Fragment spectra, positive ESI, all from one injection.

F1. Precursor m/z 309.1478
309.1472,100.0 (C20H21O3+ precursor) | 291.1943,9.0 | 277.1217,19.7 (C19H17O2+ (CH4O lost)) | 267.1011,23.3 (C17H15O3+ (C3H6 lost)) | 255.1011,17.9 (C16H15O3+ (C4H6 lost)) | 249.1274,14.4 (C18H17O+ (C2H4O2 lost)) | 236.0788,11.4 | 235.0750,49.8 (C16H11O2+ (C4H10O lost)) | 229.0857,20.9 (C14H13O3+ (C6H8 lost)) | 207.0805,9.5 (C15H11O+ (C5H10O2 lost)) | 185.0960,20.6 (C13H13O+ (C7H8O2 lost)) | 171.0801,9.9 (C12H11O+ (C8H10O2 lost)) | 163.0749,16.5 (C10H11O2+ (C10H10O lost)) | 162.0674,62.2 (C10H10O2+•) | 161.0595,38.1 (C10H9O2+ (C10H12O lost)) | 157.1010,9.3 (C12H13+ (C8H8O3 lost)) | 157.0647,11.5 (C11H9O+ (C9H12O2 lost)) | 147.0802,18.6 (C10H11O+ (C10H10O2 lost)) | 147.0439,21.2 (C9H7O2+ (C11H14O lost)) | 137.0596,65.9 (C8H9O2+ (C12H12O lost)) | 133.0647,52.1 (C9H9O+ (C11H12O2 lost)) | 131.0855,11.3 (C10H11+ (C10H10O3 lost)) | 131.0493,15.6 (C9H7O+ (C11H14O2 lost)) | 119.0856,9.5 (C9H11+ (C11H10O3 lost)) | 107.0494,47.8 (C7H7O+) | 105.0702,18.9 (C8H9+) | 93.0703,11.0 (C7H9+) | 91.0546,10.0 (C7H7+)
Annotation?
Composition C20H21O3+; not identified further. (p = 0.98). Retention 273 s.

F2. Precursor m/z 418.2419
402.2199,8.3 | 401.2165,28.3 (C20H33O8+ (NH3 lost)) | 329.1588,10.5 (C16H25O7+ (C4H11NO lost)) | 255.1583,5.8 (C14H23O4+ (C6H13NO4 lost)) | 202.1153,12.6 | 201.1119,100.0 (C10H17O4+) | 183.1014,24.7 (C10H15O3+) | 147.0650,31.2 (C6H11O4+) | 129.0546,55.1 (C6H9O3+) | 111.0443,40.1 (C6H7O2+) | 109.1014,4.9 (C8H13+) | 101.0600,18.5 (C5H9O2+)
Identity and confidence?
Tentative composition C20H36NO8+. Another ion of the same compound would help confirm this. (p = 0.51). Retention 286 s.

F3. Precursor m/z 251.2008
251.2004,55.9 (C16H27O2+ precursor) | 235.0962,27.8 | 233.1897,31.8 (C16H25O+ (H2O lost)) | 217.1948,28.7 | 215.1793,25.7 (C16H23+ (2 H2O lost)) | 207.1014,55.5 | 191.1793,42.7 (C14H23+ (C2H4O2 lost)) | 149.1344,22.7 | 149.0981,31.6 | 149.0233,28.6 | 147.1168,28.0 (C11H15+ (C5H12O2 lost)) | 135.1168,42.7 (C10H15+ (C6H12O2 lost)) | 135.0805,27.4 (C9H11O+ (C7H16O lost)) | 133.1012,34.5 (C10H13+ (C6H14O2 lost)) | 131.0855,23.7 (C10H11+ (C6H16O2 lost)) | 123.1170,33.9 (C9H15+ (C7H12O2 lost)) | 121.1013,75.0 (C9H13+ (C7H14O2 lost)) | 119.0857,26.3 (C9H11+ (C7H16O2 lost)) | 109.1014,61.2 (C8H13+ (C8H14O2 lost)) | 107.0859,67.5 (C8H11+ (C8H16O2 lost)) | 105.0702,24.9 (C8H9+ (C8H18O2 lost)) | 98.9846,37.2 | 97.1015,22.7 (C7H13+ (C9H14O2 lost)) | 95.0860,100.0 (C7H11+ (C9H16O2 lost)) | 93.0703,75.3 (C7H9+ (C9H18O2 lost)) | 83.0861,30.7 (C6H11+ (C10H16O2 lost)) | 81.0704,92.2 (C6H9+ (C10H18O2 lost)) | 79.0548,34.5 (C6H7+ (C10H20O2 lost))
What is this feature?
Composition C16H27O2+; not identified further. (p = 1.00). Retention 289 s.

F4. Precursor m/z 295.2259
295.2263,36.4 (C18H31O3+ precursor) | 279.2314,36.0 | 277.2157,55.4 (C18H29O2+ (H2O lost)) | 163.1116,36.6 (C11H15O+ (C7H16O2 lost)) | 161.1323,21.7 (C12H17+ (C6H14O3 lost)) | 151.1116,51.5 (C10H15O+ (C8H16O2 lost)) | 149.1324,21.4 (C11H17+ (C7H14O3 lost)) | 149.0959,26.0 (C10H13O+ (C8H18O2 lost)) | 147.1167,20.6 (C11H15+ (C7H16O3 lost)) | 145.1010,26.6 (C11H13+ (C7H18O3 lost)) | 135.1167,50.3 (C10H15+ (C8H16O3 lost)) | 133.1011,32.1 (C10H13+ (C8H18O3 lost)) | 133.0648,100.0 (C9H9O+ (C9H22O2 lost)) | 125.0961,27.7 (C8H13O+ (C10H18O2 lost)) | 123.1169,20.5 (C9H15+ (C9H16O3 lost)) | 123.0805,41.6 | 121.1013,65.2 (C9H13+ (C9H18O3 lost)) | 119.0856,30.8 (C9H11+ (C9H20O3 lost)) | 109.1014,52.5 (C8H13+ (C10H18O3 lost)) | 107.0858,54.5 (C8H11+ (C10H20O3 lost)) | 105.0701,24.8 (C8H9+ (C10H22O3 lost)) | 99.0808,43.8 (C6H11O+ (C12H20O2 lost)) | 97.1015,25.2 (C7H13+ (C11H18O3 lost)) | 95.0859,91.7 (C7H11+) | 93.0703,56.9 (C7H9+) | 83.0860,28.1 (C6H11+) | 81.0704,89.0 (C6H9+) | 79.0548,30.0 (C6H7+)
Annotation?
C18H31O3+; most likely C18H30O3 as [M+H]+. No structure assigned. (p = 0.91). Retention 289 s.

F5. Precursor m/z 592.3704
558.3350,10.7 | 557.3312,24.6 (C29H49O10+ (H2O + NH3 lost)) | 540.3246,12.1 | 539.3207,27.9 (C29H47O9+ (2 H2O + NH3 lost)) | 416.2352,9.9 | 415.2321,33.3 (C21H35O8+ (C8H19NO3 lost)) | 397.2212,13.1 | 388.2407,16.0 | 387.2372,64.6 (C20H35O7+) | 370.2298,12.1 | 369.2267,45.6 (C20H33O6+) | 311.1259,5.3 | 245.1379,25.2 (C12H21O5+) | 228.1308,13.7 | 227.1275,92.2 (C12H19O4+) | 190.1151,10.1 | 189.1119,100.0 (C9H17O4+) | 171.1013,21.7 (C9H15O3+) | 153.0908,15.0 (C9H13O2+) | 143.1065,13.1 (C8H15O2+) | 135.0804,8.6 (C9H11O+) | 126.0995,8.3 | 125.0961,90.9 (C8H13O+) | 107.0858,19.2 (C8H11+) | 97.1015,55.9 (C7H13+) | 83.0860,13.8 (C6H11+) | 81.0704,7.5 (C6H9+) | 79.0548,8.5 (C6H7+)
Which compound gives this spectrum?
C29H54NO11+; most likely C29H50O11 as [M+NH4]+. No structure assigned. (p = 1.00). Retention 289 s.

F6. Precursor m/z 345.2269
341.1302,8.5 | 309.2052,8.3 (C18H29O4+ (2 H2O lost)) | 241.2353,27.5 | 240.2318,10.0 | 199.1690,36.1 (C12H23O2+ (C6H10O4 lost)) | 190.9531,12.1 | 181.1585,42.6 (C12H21O+ (C6H12O5 lost)) | 172.9426,12.4 | 164.1514,6.2 | 163.1480,45.1 (C12H19+ (C6H14O6 lost)) | 147.0650,45.6 (C6H11O4+ (C12H22O2 lost)) | 129.0547,72.3 (C6H9O3+) | 125.0962,6.9 (C8H13O+) | 121.1013,12.1 (C9H13+) | 112.0476,7.8 | 111.0806,6.2 (C7H11O+) | 111.0443,100.0 (C6H7O2+) | 109.1014,9.7 (C8H13+) | 107.0858,17.3 (C8H11+) | 101.0601,84.7 (C5H9O2+) | 97.1015,9.7 (C7H13+) | 97.0651,6.8 (C6H9O+) | 95.0859,12.7 (C7H11+) | 93.0703,10.0 (C7H9+) | 91.0547,6.3 (C7H7+) | 83.0861,11.8 (C6H11+) | 83.0497,17.9 (C5H7O+) | 81.0704,16.8 (C6H9+)
What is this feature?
C18H33O6+; most likely C18H32O6 as [M+H]+. No structure assigned. (p = 0.98). Retention 292 s.
Candidates for C18H32O6 [M+H]+, with the chance of each: O=C(O)CCCCCCCCCCCOC(=O)CCCCC(=O)O (in silico): 0.12; not listed: 0.88

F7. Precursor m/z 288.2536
288.2529,15.0 (C16H34NO3+ precursor) | 227.2003,22.1 (C14H27O2+ (C2H7NO lost)) | 109.1014,5.1 (C8H13+ (C8H21NO3 lost)) | 106.0866,100.0 (C4H12NO2+ (C12H22O lost)) | 95.0860,7.1 (C7H11+ (C9H23NO3 lost)) | 88.0762,49.1 (C4H10NO+) | 81.0705,5.8 (C6H9+)
What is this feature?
Formula C16H33NO3, ion [M+H]+. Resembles Lauryl diethanolamide (CCCCCCCCCCCC(=O)N(CCO)CCO) but not peak for peak; possibly an isomer. Branching and double-bond position are not determined by this spectrum. Belongs to Lipids and lipid-like molecules / Fatty Acyls. Retention 293 s.

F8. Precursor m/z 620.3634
586.3295,6.1 | 585.3259,13.9 (C30H49O11+ (H2O + NH3 lost)) | 568.3191,7.3 | 567.3157,15.9 (C30H47O10+ (2 H2O + NH3 lost)) | 549.3055,6.9 (C30H45O9+ (H9NO3 lost)) | 416.2354,14.9 | 415.2321,57.8 (C21H35O8+) | 398.2250,12.9 | 397.2217,48.6 (C21H33O7+) | 379.2110,8.5 | 245.1379,11.3 (C12H21O5+) | 228.1309,14.5 | 227.1275,100.0 (C12H19O4+) | 190.1154,5.6 | 189.1120,55.8 (C9H17O4+) | 171.1014,15.5 (C9H15O3+) | 153.0909,17.8 (C9H13O2+) | 135.0803,5.2 (C9H11O+) | 126.0995,4.6 | 125.0962,51.7 (C8H13O+) | 107.0858,9.8 (C8H11+) | 97.1016,30.8 (C7H13+) | 83.0860,7.8 (C6H11+)
What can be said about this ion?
Tentative composition C30H54NO12+. Retention 293 s.

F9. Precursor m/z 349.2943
349.2946,6.8 (C19H41O5+ precursor) | 195.1226,21.6 (C8H19O5+ (C11H22 lost)) | 177.1121,6.8 | 151.0964,6.4 (C6H15O4+ (C13H26O lost)) | 133.0859,36.4 | 107.0706,5.4 (C4H11O3+) | 90.0635,4.8 | 89.0602,100.0 | 85.1017,19.7 (C6H13+)
What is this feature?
Composition C19H41O5+; not identified further. Likely class: Organooxygen compounds. (p = 1.00). Retention 301 s.

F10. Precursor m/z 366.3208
350.2982,10.2 | 349.2945,39.2 (C19H41O5+ (NH3 lost)) | 196.1261,4.9 | 195.1226,37.2 (C8H19O5+ (C11H25N lost)) | 177.1120,8.9 | 151.0965,5.5 (C6H15O4+) | 133.0859,42.7 | 107.0706,6.3 (C4H11O3+) | 90.0635,4.8 | 89.0602,100.0 | 85.1017,18.4 (C6H13+)
Which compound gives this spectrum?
C19H44NO5+; most likely C19H40O5 as [M+NH4]+. No structure assigned. Likely class: Organooxygen compounds. (p = 0.98). Retention 302 s.
Candidates for C19H40O5 [M+NH4]+, with the chance of each: 2-[2-[2-(2-undecoxyethoxy)ethoxy]ethoxy]ethanol, CCCCCCCCCCCOCCOCCOCCOCCO: 0.49; not listed: 0.51

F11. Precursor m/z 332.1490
150.0628,12.2 | 149.0595,100.0 (C9H9O2+ (piece *CCOC(=O)c1ccccc1)) | 105.0337,10.8 (C7H5O+ benzoyl)
What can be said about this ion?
Best structure, with high confidence: Diethylene glycol dibenzoate, O=C(OCCOCCOC(=O)c1ccccc1)c1ccccc1 (C18H18O5, [M+NH4]+). Likely class: Benzene and substituted derivatives. (p = 0.97). Retention 302 s.
Candidates for C18H18O5 [M+NH4]+, with the chance of each: Diethylene glycol dibenzoate, O=C(OCCOCCOC(=O)c1ccccc1)c1ccccc1: 0.97; not listed: 0.03

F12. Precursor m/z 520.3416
520.3406,10.6 (C26H51NO7P+ precursor) | 185.0769,6.5 | 184.0733,100.0 (C5H15NO4P+) | 149.0597,9.8 (C9H9O2+) | 124.9999,6.7 (C2H6O4P+) | 107.0858,5.3 (C8H11+) | 104.1074,46.1 (C5H14NO+) | 89.0602,4.1 | 86.0970,14.2 (C5H12N+) | 81.0705,4.2 (C6H9+)
Best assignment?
Lipid: LPC 18:2 (C26H50NO7P, [M+H]+). Retention 304 s.

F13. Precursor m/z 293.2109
293.2111,100.0 (C18H29O3+ precursor) | 277.2158,9.8 | 275.2002,5.8 (C18H27O2+ (H2O lost)) | 177.1272,3.1 (C12H17O+ (C6H12O2 lost)) | 165.1273,4.4 (C11H17O+ (C7H12O2 lost)) | 151.1116,18.8 (C10H15O+ (C8H14O2 lost)) | 149.0960,4.3 (C10H13O+ (C8H16O2 lost)) | 147.1167,3.2 (C11H15+ (C7H14O3 lost)) | 137.0959,3.0 (C9H13O+ (C9H16O2 lost)) | 135.1167,3.0 (C10H15+ (C8H14O3 lost)) | 133.1011,4.0 (C10H13+ (C8H16O3 lost)) | 131.0855,3.3 (C10H11+ (C8H18O3 lost)) | 123.0806,3.6 | 121.1013,4.4 (C9H13+ (C9H16O3 lost)) | 119.0856,4.8 (C9H11+ (C9H18O3 lost)) | 109.1014,6.3 (C8H13+ (C10H16O3 lost)) | 107.0857,5.4 (C8H11+ (C10H18O3 lost)) | 107.0706,19.7 (C4H11O3+ (C14H18 lost)) | 105.0702,3.6 (C8H9+ (C10H20O3 lost)) | 99.0808,3.9 (C6H11O+ (C12H18O2 lost)) | 95.0859,9.4 (C7H11+ (C11H18O3 lost)) | 95.0495,7.4 (C6H7O+ (C12H22O2 lost)) | 93.0703,5.7 (C7H9+) | 89.0602,15.6 | 85.1017,4.9 (C6H13+) | 83.0861,3.2 (C6H11+) | 81.0704,8.8 (C6H9+) | 79.0547,3.5 (C6H7+)
Best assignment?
Composition C18H29O3+; not identified further. (p = 1.00). Retention 308 s.

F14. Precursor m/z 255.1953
237.2209,16.9 | 219.2103,31.5 | 219.1749,18.3 (C15H23O+ (2 H2O lost)) | 201.1635,23.9 (C15H21+ (3 H2O lost)) | 192.1826,16.4 | 191.1792,75.4 (C14H23+ (CH2O2 + H2O lost)) | 163.1479,19.9 (C12H19+ (C3H8O3 lost)) | 153.1273,12.2 (C10H17O+ (C5H10O2 lost)) | 149.1323,33.7 (C11H17+ (C4H10O3 lost)) | 141.1272,14.8 | 139.1116,12.5 (C9H15O+ (C6H12O2 lost)) | 135.1168,74.7 (C10H15+ (C5H12O3 lost)) | 125.0961,14.6 (C8H13O+ (C7H14O2 lost)) | 123.1169,26.8 (C9H15+ (C6H12O3 lost)) | 122.1046,12.3 | 121.1013,100.0 (C9H13+ (C6H14O3 lost)) | 111.1170,14.3 (C8H15+ (C7H12O3 lost)) | 111.0806,19.8 (C7H11O+ (C8H16O2 lost)) | 109.1014,49.7 (C8H13+ (C7H14O3 lost)) | 107.0858,45.6 (C8H11+ (C7H16O3 lost)) | 97.1015,38.6 (C7H13+ (C8H14O3 lost)) | 97.0652,33.6 (C6H9O+ (C9H18O2 lost)) | 95.0859,62.6 (C7H11+ (C8H16O3 lost)) | 93.0703,54.9 (C7H9+ (C8H18O3 lost)) | 85.1017,22.2 (C6H13+ (C9H14O3 lost)) | 83.0860,43.8 (C6H11+ (C9H16O3 lost)) | 81.0704,57.8 (C6H9+ (C9H18O3 lost)) | 79.0548,22.3 (C6H7+ (C9H20O3 lost))
Identity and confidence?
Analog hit: Brassylic acid | O=C(O)CCCCCCCCCCCC(=O)O | [M+H-H2O]+ | delta +28.0313 | +C2H4. Ion formula C15H27O3+. Reads as C2H4 more (chain two carbons longer, or two methyls). The scaffold is a hypothesis. Retention 309 s.

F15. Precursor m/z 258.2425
258.2425,24.2 (C15H32NO2+ precursor) | 241.2358,4.1 | 241.2153,5.0 (C15H29O2+ (NH3 lost)) | 240.2319,22.6 (C15H30NO+ (H2O lost)) | 109.1014,4.4 (C8H13+ (C7H19NO2 lost)) | 95.0859,6.8 (C7H11+ (C8H21NO2 lost)) | 77.0796,4.0 | 76.0763,100.0 (C3H10NO+ (C12H22O lost))
Best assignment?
Neutral formula C15H31NO2 ([M+H]+); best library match Lauric isopropanolamide, SMILES CCCCCCCCCCCC(=O)NCC(C)O. Branching and double-bond position are not determined by this spectrum. Belongs to Lipids and lipid-like molecules / Fatty Acyls. Retention 310 s.

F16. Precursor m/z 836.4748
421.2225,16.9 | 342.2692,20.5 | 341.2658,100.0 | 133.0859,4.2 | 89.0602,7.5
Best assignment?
Not annotated. Retention 311 s.

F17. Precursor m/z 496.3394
496.3400,17.6 (C24H51NO7P+ precursor) | 478.3286,7.3 (C24H49NO6P+ (H2O lost)) | 417.2292,15.7 | 227.2002,9.8 (C14H27O2+) | 185.0768,6.1 | 184.0732,100.0 (C5H15NO4P+) | 124.9999,7.0 (C2H6O4P+) | 105.1105,4.2 | 104.1073,78.3 (C5H14NO+) | 89.0602,6.0 | 86.0969,15.3 (C5H12N+)
Identity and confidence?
LPC 16:0, C24H50NO7P, [M+H]+; lysophosphatidylcholine by its class-specific fragments. Retention 312 s.

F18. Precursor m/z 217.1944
217.1948,100.0 (C16H25+ precursor) | 189.1635,5.0 (C14H21+ (C2H4 lost)) | 175.1479,12.8 (C13H19+ (C3H6 lost)) | 162.1356,4.6 | 161.1323,29.6 (C12H17+ (C4H8 lost)) | 159.1168,3.1 (C12H15+ (C4H10 lost)) | 149.1324,5.8 (C11H17+ (C5H8 lost)) | 148.1219,3.8 | 147.1167,29.4 (C11H15+ (C5H10 lost)) | 145.1010,2.4 (C11H13+ (C5H12 lost)) | 136.1201,2.8 | 135.1167,23.9 (C10H15+ (C6H10 lost)) | 134.1062,4.1 | 133.1011,36.6 (C10H13+ (C6H12 lost)) | 123.1169,8.6 (C9H15+ (C7H10 lost)) | 121.1013,23.2 (C9H13+ (C7H12 lost)) | 120.0890,2.8 | 119.0856,26.9 (C9H11+ (C7H14 lost)) | 109.1014,14.6 (C8H13+ (C8H12 lost)) | 107.0858,11.8 (C8H11+ (C8H14 lost)) | 105.0702,17.4 (C8H9+ (C8H16 lost)) | 97.1017,2.6 (C7H13+ (C9H12 lost)) | 95.0859,18.7 (C7H11+ (C9H14 lost)) | 93.0703,11.9 (C7H9+ (C9H16 lost)) | 91.0546,13.7 (C7H7+ (C9H18 lost)) | 83.0861,2.3 (C6H11+ (C10H14 lost)) | 81.0704,15.2 (C6H9+ (C10H16 lost)) | 79.0547,7.2 (C6H7+ (C10H18 lost))
Best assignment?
Composition C16H25+; not identified further. (p = 1.00). Retention 312 s.

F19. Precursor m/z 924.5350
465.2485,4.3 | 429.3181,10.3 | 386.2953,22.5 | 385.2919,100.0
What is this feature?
No annotation. Retention 313 s.

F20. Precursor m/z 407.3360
239.1486,8.5 (C10H23O6+ (C12H24 lost)) | 177.1119,6.6 | 133.0859,42.7 | 90.0634,4.9 | 89.0602,100.0 | 85.1017,16.5 (C6H13+)
What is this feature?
[M+H]+ of C22H46O6. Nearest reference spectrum Laureth-5, C(C)CCCCCCCCCCOCCOCCOCCOCCOCCO; the fit is partial, so an isomer is as likely. Branching and double-bond position are not determined by this spectrum. (Organic oxygen compounds > Organooxygen compounds). Retention 314 s.

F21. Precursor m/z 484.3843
468.3633,4.1 | 467.3607,11.0 | 327.2007,9.6 (C14H31O8+ (C10H23N lost)) | 273.2415,4.2 | 229.2161,7.1 (C14H29O2+) | 177.1120,17.2 (C8H17O4+) | 149.0961,5.1 (C10H13O+) | 145.1010,4.3 (C11H13+) | 134.0893,4.4 | 133.0859,55.5 (C6H13O3+) | 125.0961,6.4 (C8H13O+) | 121.1013,5.3 (C9H13+) | 121.0648,6.7 (C8H9O+) | 119.0856,5.7 (C9H11+) | 117.0911,4.8 (C6H13O2+) | 109.1013,6.3 (C8H13+) | 107.0857,9.2 (C8H11+) | 105.0701,5.0 (C8H9+) | 97.0651,4.5 (C6H9O+) | 95.0859,7.7 (C7H11+) | 93.0703,7.1 (C7H9+) | 90.0634,4.5 | 89.0602,100.0 (C4H9O2+) | 87.0446,6.3 (C4H7O2+) | 85.1017,24.2 (C6H13+) | 83.0860,6.5 (C6H11+) | 81.0704,8.1 (C6H9+)
Annotation?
C24H54NO8+; most likely C24H50O8 as [M+NH4]+. No structure assigned. Likely class: Organooxygen compounds. (p = 0.97). Retention 315 s.
Candidates for C24H50O8 [M+NH4]+, with the chance of each: CCCCCCCCCCOCCOCCOCCOCCOCCOCCOCCO: 0.50; not listed: 0.50

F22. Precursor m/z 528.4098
511.3859,7.6 (C26H55O9+ (NH3 lost)) | 447.3469,4.1 | 407.3361,6.9 (C22H47O6+ (C4H11NO3 lost)) | 371.2264,4.2 (C16H35O9+ (C10H23N lost)) | 229.2165,5.8 (C14H29O2+) | 227.1996,4.1 | 177.1120,16.5 (C8H17O4+) | 165.0909,4.2 (C10H13O2+) | 134.0892,4.3 | 133.0860,55.5 (C6H13O3+) | 125.0962,5.8 (C8H13O+) | 121.0649,13.2 (C8H9O+) | 117.0913,6.3 (C6H13O2+) | 109.1015,5.4 (C8H13+) | 107.0859,5.2 (C8H11+) | 105.0702,5.4 (C8H9+) | 102.0679,6.1 | 97.1016,5.4 (C7H13+) | 95.0860,8.0 (C7H11+) | 93.0703,7.6 (C7H9+) | 90.0635,4.7 | 89.0602,100.0 (C4H9O2+) | 87.0446,12.2 (C4H7O2+) | 85.1017,20.6 (C6H13+) | 83.0860,5.6 (C6H11+) | 81.0705,5.1 (C6H9+) | 80.0549,5.0
What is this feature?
C26H58NO9+; most likely C26H54O9 as [M+NH4]+. No structure assigned. Likely class: Organooxygen compounds. (p = 0.97). Retention 315 s.
Candidates for C26H54O9 [M+NH4]+, with the chance of each: CCCCCCCCCCOCCOCCOCCOCCOCCOCCOCCOCCO: 0.46; CC(C)CCCCCCCOCCOCCOCCOCCOCCOCCOCCOCCO: 0.05; not listed: 0.49

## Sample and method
Listed for the study as a whole: Homo sapiens, environmental samples
Instrument: Orbitrap (Q-Exactive)
Preparation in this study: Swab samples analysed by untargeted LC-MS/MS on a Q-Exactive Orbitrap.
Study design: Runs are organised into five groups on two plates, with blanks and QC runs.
Material: swab
